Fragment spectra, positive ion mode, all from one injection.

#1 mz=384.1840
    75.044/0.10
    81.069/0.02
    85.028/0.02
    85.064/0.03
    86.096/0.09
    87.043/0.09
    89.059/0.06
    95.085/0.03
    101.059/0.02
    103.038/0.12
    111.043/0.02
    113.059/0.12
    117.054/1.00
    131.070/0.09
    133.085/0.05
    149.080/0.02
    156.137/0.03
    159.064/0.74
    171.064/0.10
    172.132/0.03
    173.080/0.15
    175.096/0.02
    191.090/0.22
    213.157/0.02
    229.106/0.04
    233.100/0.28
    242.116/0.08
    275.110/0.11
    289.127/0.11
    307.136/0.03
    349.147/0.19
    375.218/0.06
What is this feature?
Ion C15H30NO10+, likely [M+NH4]+ of C15H26O10; structure open. Class: Glycerolipids. Observed at 248 s.
Annotated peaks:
349.147 C15H25O9+ loss of H2O + NH3
289.127 C13H21O7+ loss of C2H9NO3
275.110 C12H19O7+
233.100 C10H17O6+
191.090 C8H15O5+
173.080 C8H13O4+
171.064 C8H11O4+
159.064 C7H11O4+
133.085 C6H13O3+
131.070 C6H11O3+
117.054 C5H9O3+
113.059 C6H9O2+
103.038 C4H7O3+
89.059 C4H9O2+
87.043 C4H7O2+
75.044 C3H7O2+
Ranked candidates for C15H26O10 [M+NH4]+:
0.12 CC(=O)OCC(O)COCC(COCC(O)COC(C)=O)OC(C)=O
0.88 not listed

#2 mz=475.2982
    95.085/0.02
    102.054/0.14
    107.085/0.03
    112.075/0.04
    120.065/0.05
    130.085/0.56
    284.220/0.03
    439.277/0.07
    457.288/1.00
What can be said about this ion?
Ion formula probably C23H43N2O8+. Observed at 249 s.
Annotated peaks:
457.288 C23H41N2O7+ loss of H2O
439.277 C23H39N2O6+ loss of 2 H2O
130.085 C6H12NO2+
120.065 C4H10NO3+
102.054 C4H8NO2+

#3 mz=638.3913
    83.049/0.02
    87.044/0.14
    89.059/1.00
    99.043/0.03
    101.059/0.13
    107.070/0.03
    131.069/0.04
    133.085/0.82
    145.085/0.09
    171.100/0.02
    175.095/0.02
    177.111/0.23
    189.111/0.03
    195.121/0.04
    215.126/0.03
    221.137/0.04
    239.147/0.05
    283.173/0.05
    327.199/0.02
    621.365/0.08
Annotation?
Ion C27H60NO15+, likely [M+NH4]+ of C27H56O15; structure open. Class: Glycerolipids. Observed at 252 s.
Annotated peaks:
621.365 C27H57O15+ loss of NH3
283.173 C12H27O7+
239.147 C10H23O6+
177.111 C8H17O4+
145.085 C7H13O3+
133.085 C6H13O3+
101.059 C5H9O2+
89.059 C4H9O2+
87.044 C4H7O2+
Ranked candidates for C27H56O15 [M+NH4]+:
0.11 OCCOCCOCCOCCOCCOCCOCCOCCOCCOCCOCCOCOCCOCCO
0.10 OCCOCCOCCOCCOCCOCCOCC(O)COCCOCCOCCOCCOCCOCCO (in silico)
0.79 not listed

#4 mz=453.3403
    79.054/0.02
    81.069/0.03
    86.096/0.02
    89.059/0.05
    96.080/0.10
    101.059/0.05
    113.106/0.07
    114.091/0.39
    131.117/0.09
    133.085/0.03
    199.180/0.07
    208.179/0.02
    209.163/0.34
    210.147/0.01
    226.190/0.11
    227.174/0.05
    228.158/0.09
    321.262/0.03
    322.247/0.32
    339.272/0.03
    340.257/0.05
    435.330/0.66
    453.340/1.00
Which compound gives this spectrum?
Ion formula C24H45N4O4+; adduct and structure open. Class: Lactams. Observed at 252 s.
Annotated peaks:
453.340 C24H45N4O4+ precursor
435.330 C24H43N4O3+ loss of H2O
340.257 C18H34N3O3+
339.272 C18H35N4O2+
322.247 C18H32N3O2+
228.158 C12H22NO3+
227.174 C12H23N2O2+
226.190 C12H24N3O+
209.163 C12H21N2O+
199.180 C11H23N2O+
131.117 C6H15N2O+
114.091 C6H12NO+
113.106 C6H13N2+
101.059 C5H9O2+
96.080 C6H10N+
81.069 C6H9+

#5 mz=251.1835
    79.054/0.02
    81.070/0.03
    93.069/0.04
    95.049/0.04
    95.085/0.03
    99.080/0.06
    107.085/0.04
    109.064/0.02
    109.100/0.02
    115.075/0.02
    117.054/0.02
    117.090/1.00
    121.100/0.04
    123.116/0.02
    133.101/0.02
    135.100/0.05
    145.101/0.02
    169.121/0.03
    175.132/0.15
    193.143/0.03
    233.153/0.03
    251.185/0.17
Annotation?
Ion C12H27O5+, likely [M+H]+ of C12H26O5; structure open. Class: Organooxygen compounds. Observed at 254 s.
Annotated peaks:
251.185 C12H27O5+ precursor
175.132 C9H19O3+ loss of C3H8O2
135.100 C6H15O3+
121.100 C9H13+
117.090 C6H13O2+
99.080 C6H11O+
95.049 C6H7O+
Ranked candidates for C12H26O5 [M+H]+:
0.16 Tetrapropylene glycol, CC(O)COC(C)COC(C)COC(C)CO
0.07 3-[3-[3-(3-hydroxypropoxy)propoxy]propoxy]propan-1-ol, OCCCOCCCOCCCOCCCO
0.06 CC(O)COC(C)COCC(C)OCC(C)O
0.04 CC(O)COCC(C)OC(C)COCC(C)O
0.67 not listed

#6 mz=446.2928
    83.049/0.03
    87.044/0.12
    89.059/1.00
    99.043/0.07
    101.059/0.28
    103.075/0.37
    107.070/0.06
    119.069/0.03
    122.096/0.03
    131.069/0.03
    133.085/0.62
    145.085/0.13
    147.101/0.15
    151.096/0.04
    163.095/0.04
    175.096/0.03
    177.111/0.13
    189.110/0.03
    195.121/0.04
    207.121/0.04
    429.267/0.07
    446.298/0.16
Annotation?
Ion C19H44NO10+, likely [M+NH4]+ of C19H40O10; structure open. Class: Organooxygen compounds. Observed at 256 s.
Annotated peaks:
446.298 C19H44NO10+ precursor
429.267 C19H41O10+ loss of NH3
195.121 C8H19O5+
177.111 C8H17O4+
163.095 C7H15O4+
151.096 C6H15O4+
147.101 C7H15O3+
145.085 C7H13O3+
133.085 C6H13O3+
107.070 C4H11O3+
103.075 C5H11O2+
101.059 C5H9O2+
99.043 C5H7O2+
89.059 C4H9O2+
87.044 C4H7O2+
Ranked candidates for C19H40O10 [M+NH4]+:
0.24 nonaethylene glycol monomethyl ether, COCCOCCOCCOCCOCCOCCOCCOCCOCCO
0.06 CC(O)COCCOCCOCCOCCOCCOCCOCCOCCO
0.70 not listed

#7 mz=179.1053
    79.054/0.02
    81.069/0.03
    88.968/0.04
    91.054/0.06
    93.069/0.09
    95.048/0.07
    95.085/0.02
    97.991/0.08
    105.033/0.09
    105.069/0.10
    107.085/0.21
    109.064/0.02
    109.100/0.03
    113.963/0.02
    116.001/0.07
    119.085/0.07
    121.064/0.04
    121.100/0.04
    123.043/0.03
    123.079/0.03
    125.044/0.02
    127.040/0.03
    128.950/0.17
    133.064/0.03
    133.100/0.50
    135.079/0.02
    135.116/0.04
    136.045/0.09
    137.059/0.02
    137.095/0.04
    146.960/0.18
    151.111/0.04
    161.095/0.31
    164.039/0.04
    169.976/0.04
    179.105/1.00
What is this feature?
Ion formula C11H15O2+; adduct and structure open. Observed at 258 s.
Annotated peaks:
179.105 C11H15O2+ precursor
161.095 C11H13O+ loss of H2O
151.111 C10H15O+ loss of CO
137.095 C9H13O+ loss of C2H2O
137.059 C8H9O2+ loss of C3H6
135.116 C10H15+ loss of CO2
135.079 C9H11O+ loss of C2H4O
133.100 C10H13+ loss of CH2O2
133.064 C9H9O+ loss of C2H6O
123.079 C8H11O+ loss of C3H4O
123.043 C7H7O2+ loss of C4H8
121.100 C9H13+ loss of C2H2O2
121.064 C8H9O+ loss of C3H6O
119.085 C9H11+ loss of C2H4O2
109.100 C8H13+ loss of C3H2O2
109.064 C7H9O+ loss of C4H6O
107.085 C8H11+ loss of C3H4O2
105.069 C8H9+ loss of C3H6O2
105.033 C7H5O+ loss of C4H10O
95.085 C7H11+ loss of C4H4O2
95.048 C6H7O+ loss of C5H8O
93.069 C7H9+ loss of C4H6O2
91.054 C7H7+ loss of C4H8O2
81.069 C6H9+ loss of C5H6O2
79.054 C6H7+

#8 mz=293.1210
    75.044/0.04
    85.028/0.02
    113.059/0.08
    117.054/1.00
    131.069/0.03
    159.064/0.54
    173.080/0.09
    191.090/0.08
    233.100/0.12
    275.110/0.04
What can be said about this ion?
Ion C12H21O8+, likely [M+H]+ of C12H20O8; structure open. Class: Glycerolipids. Observed at 258 s.
Annotated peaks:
233.100 C10H17O6+ loss of C2H4O2
191.090 C8H15O5+
173.080 C8H13O4+
159.064 C7H11O4+
117.054 C5H9O3+
113.059 C6H9O2+
Ranked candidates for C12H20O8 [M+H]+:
0.18 [3-(2,3-diacetyloxypropoxy)-2-hydroxypropyl] acetate, CC(=O)OCC(O)COCC(COC(C)=O)OC(C)=O
0.15 CC(=O)OCC(COCC(CO)OC(C)=O)OC(C)=O
0.10 [2-(2,3-diacetyloxypropoxy)-3-hydroxypropyl] acetate, CC(=O)OCC(CO)OCC(COC(C)=O)OC(C)=O
0.57 not listed

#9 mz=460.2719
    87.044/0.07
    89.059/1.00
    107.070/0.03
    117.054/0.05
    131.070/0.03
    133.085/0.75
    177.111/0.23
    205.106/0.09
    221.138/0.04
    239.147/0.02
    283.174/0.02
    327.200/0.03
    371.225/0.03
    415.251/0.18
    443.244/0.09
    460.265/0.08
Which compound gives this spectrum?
Ion C19H42NO11+, likely [M+NH4]+ of C19H38O11; structure open. Class: Carboxylic acids and derivatives. Observed at 259 s.
Annotated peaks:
415.251 C18H39O10+ loss of CH3NO
221.138 C10H21O5+
205.106 C9H17O5+
177.111 C8H17O4+
133.085 C6H13O3+
117.054 C5H9O3+
89.059 C4H9O2+
87.044 C4H7O2+
Ranked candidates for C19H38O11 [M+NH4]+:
0.18 O=COCCOCCOCCOCCOCCOCCOCCOCCOCCO (in silico)
0.12 O=C(O)CCOCCOCCOCCOCCOCCOCCOCCOCCO
0.70 not listed

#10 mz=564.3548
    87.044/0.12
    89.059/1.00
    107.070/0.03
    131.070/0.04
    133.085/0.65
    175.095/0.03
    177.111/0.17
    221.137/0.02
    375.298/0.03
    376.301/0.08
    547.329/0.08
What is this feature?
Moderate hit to dodecaethylene glycol, OCCOCCOCCOCCOCCOCCOCCOCCOCCOCCOCCOCCO; C24H50O13 as [M+NH4]+. The formula is firmer than the structure. Compound class: Organic oxygen compounds > Organooxygen compounds. Observed at 260 s.
Annotated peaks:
547.329 C24H51O13+ loss of NH3
221.137 C10H21O5+
177.111 C8H17O4+
175.095 C8H15O4+
133.085 C6H13O3+
131.070 C6H11O3+
89.059 C4H9O2+
87.044 C4H7O2+

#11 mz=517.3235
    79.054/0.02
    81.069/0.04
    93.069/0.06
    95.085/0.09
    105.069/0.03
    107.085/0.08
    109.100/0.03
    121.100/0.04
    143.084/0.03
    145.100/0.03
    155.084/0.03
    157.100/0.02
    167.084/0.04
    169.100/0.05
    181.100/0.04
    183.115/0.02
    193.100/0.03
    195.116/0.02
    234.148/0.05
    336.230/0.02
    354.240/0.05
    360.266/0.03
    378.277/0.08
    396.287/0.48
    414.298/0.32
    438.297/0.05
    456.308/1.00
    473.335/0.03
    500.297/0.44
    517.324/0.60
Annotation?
Ion formula C29H45N2O6+; adduct and structure open. Observed at 262 s.
Annotated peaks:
517.324 C29H45N2O6+ precursor
500.297 C29H42NO6+ loss of NH3
456.308 C28H42NO4+ loss of CH3NO2
438.297 C28H40NO3+ loss of CH5NO3
414.298 C26H40NO3+
396.287 C26H38NO2+
378.277 C26H36NO+
354.240 C23H32NO2+
234.148 C14H20NO2+
181.100 C14H13+
169.100 C13H13+
107.085 C8H11+
95.085 C7H11+
93.069 C7H9+
81.069 C6H9+

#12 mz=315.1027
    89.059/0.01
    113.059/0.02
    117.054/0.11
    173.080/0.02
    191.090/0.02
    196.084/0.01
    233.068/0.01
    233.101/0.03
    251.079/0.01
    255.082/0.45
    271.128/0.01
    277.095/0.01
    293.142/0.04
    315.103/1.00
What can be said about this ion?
Ion C12H20NaO8+, likely [M+Na]+ of C12H20O8; structure open. Class: Glycerolipids. Observed at 263 s.
Annotated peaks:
315.103 C12H20NaO8+ precursor
255.082 C10H16NaO6+ loss of C2H4O2
233.101 C10H17O6+ loss of C2H3NaO2
173.080 C8H13O4+
117.054 C5H9O3+
Ranked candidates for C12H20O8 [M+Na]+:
0.33 [3-(2,3-diacetyloxypropoxy)-2-hydroxypropyl] acetate, CC(=O)OCC(O)COCC(COC(C)=O)OC(C)=O
0.16 CC(=O)OCC(COCC(CO)OC(C)=O)OC(C)=O
0.09 [2-(2,3-diacetyloxypropoxy)-3-hydroxypropyl] acetate, CC(=O)OCC(CO)OCC(COC(C)=O)OC(C)=O
0.03 [3-acetyloxy-2-(2-acetyloxy-1-methoxyethoxy)propyl] acetate, COC(COC(C)=O)OC(COC(C)=O)COC(C)=O
0.39 not listed

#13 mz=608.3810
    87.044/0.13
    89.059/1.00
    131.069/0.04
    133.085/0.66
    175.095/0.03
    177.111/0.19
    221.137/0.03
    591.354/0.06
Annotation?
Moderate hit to HO-PEG13-OH, OCCOCCOCCOCCOCCOCCOCCOCCOCCOCCOCCOCCOCCO; C26H54O14 as [M+NH4]+. The formula is firmer than the structure. Observed at 263 s.
Annotated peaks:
591.354 C26H55O14+ loss of NH3
221.137 C10H21O5+
177.111 C8H17O4+
133.085 C6H13O3+
89.059 C4H9O2+
87.044 C4H7O2+

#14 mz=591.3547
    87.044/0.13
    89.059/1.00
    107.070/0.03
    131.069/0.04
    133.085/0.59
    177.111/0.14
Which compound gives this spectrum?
HO-PEG13-OH, C26H54O14, [M+H]+, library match (level 2). SMILES C(O)COCCOCCOCCOCCOCCOCCOCCOCCOCCOCCOCCOCCO. Observed at 263 s.
Annotated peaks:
177.111 C8H17O4+
133.085 C6H13O3+
131.069 C6H11O3+
89.059 C4H9O2+
87.044 C4H7O2+

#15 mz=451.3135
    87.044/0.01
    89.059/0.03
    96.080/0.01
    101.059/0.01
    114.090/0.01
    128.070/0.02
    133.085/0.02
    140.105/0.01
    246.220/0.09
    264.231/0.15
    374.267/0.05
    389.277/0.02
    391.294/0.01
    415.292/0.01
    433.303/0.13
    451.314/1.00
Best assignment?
Ion formula C25H43N2O5+; adduct and structure open. Observed at 264 s.
Annotated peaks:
451.314 C25H43N2O5+ precursor
433.303 C25H41N2O4+ loss of H2O
415.292 C25H39N2O3+ loss of 2 H2O
391.294 C23H39N2O3+ loss of C2H4O2
389.277 C23H37N2O3+ loss of C2H6O2
374.267 C23H36NO3+ loss of C2H7NO2
264.231 C17H30NO+
246.220 C17H28N+
140.105 C8H14NO+
128.070 C6H10NO2+
114.090 C6H12NO+
101.059 C5H9O2+
96.080 C6H10N+

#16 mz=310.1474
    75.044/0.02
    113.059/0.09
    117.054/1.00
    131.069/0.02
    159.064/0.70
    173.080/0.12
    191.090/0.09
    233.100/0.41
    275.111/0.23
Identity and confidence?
Ion formula C12H24NO8+; adduct and structure open. Class: Glycerolipids. Observed at 265 s.
Annotated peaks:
275.111 C12H19O7+ loss of H2O + NH3
233.100 C10H17O6+ loss of C2H7NO2
191.090 C8H15O5+
173.080 C8H13O4+
159.064 C7H11O4+
117.054 C5H9O3+
113.059 C6H9O2+

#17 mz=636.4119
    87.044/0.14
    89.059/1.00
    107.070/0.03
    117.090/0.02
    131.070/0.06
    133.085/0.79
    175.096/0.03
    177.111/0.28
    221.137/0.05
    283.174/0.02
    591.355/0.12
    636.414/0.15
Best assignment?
Ion C28H62NO14+, likely [M+NH4]+ of C28H58O14; structure open. Class: Organooxygen compounds. Observed at 266 s.
Annotated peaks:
636.414 C28H62NO14+ precursor
591.355 C26H55O14+ loss of C2H7N
221.137 C10H21O5+
177.111 C8H17O4+
133.085 C6H13O3+
131.070 C6H11O3+
89.059 C4H9O2+
87.044 C4H7O2+
Ranked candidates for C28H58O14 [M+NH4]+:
0.19 CCOCCOCCOCCOCCOCCOCCOCCOCCOCCOCCOCCOCCOCCO
0.13 OCCOCCOCCOCCOCCOCCOCCCCOCCOCCOCCOCCOCCOCCO (in silico)
0.68 not listed

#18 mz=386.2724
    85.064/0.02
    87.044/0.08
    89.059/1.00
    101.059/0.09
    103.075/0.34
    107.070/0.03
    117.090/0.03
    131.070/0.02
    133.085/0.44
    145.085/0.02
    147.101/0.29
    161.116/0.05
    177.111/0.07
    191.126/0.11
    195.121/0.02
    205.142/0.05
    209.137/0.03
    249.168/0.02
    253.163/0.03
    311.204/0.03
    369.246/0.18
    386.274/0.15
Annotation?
Ion C17H40NO8+, likely [M+NH4]+ of C17H36O8; structure open. Class: Organooxygen compounds. Observed at 269 s.
Annotated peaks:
386.274 C17H40NO8+ precursor
369.246 C17H37O8+ loss of NH3
205.142 C10H21O4+
191.126 C9H19O4+
177.111 C8H17O4+
161.116 C8H17O3+
147.101 C7H15O3+
133.085 C6H13O3+
103.075 C5H11O2+
101.059 C5H9O2+
89.059 C4H9O2+
87.044 C4H7O2+

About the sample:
Source given for the study: environmental samples
Instrument: Q Exactive
Study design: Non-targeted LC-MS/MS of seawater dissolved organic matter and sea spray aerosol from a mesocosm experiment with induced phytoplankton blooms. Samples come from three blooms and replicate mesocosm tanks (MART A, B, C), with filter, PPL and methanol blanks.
Setting: BEAST 2018 mesocosm experiment
Material: sea spray aerosol
Bloom: 2
Time: time point A
Study: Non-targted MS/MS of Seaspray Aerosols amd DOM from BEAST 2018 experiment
Tags: DOM, Seaspray, Aerosol
Accession: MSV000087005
